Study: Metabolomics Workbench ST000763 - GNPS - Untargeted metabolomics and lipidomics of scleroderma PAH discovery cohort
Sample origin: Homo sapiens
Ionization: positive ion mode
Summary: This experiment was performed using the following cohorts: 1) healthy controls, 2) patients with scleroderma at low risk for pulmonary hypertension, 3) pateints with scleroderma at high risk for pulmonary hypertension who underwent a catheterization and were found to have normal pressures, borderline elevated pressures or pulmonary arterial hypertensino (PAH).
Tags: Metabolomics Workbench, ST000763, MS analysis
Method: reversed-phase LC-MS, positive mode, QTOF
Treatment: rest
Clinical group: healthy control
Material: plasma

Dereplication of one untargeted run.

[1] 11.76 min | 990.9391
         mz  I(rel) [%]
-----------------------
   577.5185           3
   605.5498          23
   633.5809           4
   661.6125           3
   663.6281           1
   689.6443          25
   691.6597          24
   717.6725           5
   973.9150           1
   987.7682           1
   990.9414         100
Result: [M+NH4]+ of TG 60:1, C63H120O6 (rule-based lipid annotation). Only the total of carbons and double bonds is known.

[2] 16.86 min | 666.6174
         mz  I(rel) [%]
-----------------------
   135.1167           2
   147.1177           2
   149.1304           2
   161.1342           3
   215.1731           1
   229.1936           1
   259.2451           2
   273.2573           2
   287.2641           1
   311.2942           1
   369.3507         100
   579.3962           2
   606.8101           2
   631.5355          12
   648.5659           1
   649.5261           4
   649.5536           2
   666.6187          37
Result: Fragments are those of a cholesteryl ester. Mass fits CE 18:2, C45H76O2, as [M+NH4]+.

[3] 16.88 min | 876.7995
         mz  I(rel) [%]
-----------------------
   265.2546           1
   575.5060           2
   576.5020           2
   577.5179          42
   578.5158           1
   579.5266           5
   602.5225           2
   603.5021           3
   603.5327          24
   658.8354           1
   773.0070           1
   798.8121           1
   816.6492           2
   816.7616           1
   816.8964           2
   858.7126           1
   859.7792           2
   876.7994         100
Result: [M+NH4]+ of TG 52:2, C55H102O6 (rule-based lipid annotation).

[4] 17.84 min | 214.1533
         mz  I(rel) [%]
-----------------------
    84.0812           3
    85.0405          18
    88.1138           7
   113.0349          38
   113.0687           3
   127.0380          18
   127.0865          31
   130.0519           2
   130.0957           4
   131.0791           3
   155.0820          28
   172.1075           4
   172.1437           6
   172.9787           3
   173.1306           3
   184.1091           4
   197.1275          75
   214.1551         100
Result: Best ion formula, uncertain: C10H20N3O2+.

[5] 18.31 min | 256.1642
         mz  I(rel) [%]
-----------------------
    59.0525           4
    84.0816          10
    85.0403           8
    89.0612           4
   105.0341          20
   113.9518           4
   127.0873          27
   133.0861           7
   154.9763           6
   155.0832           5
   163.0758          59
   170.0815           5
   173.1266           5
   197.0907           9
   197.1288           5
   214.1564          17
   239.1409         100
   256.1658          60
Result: Best ion formula, uncertain: C12H22N3O3+.
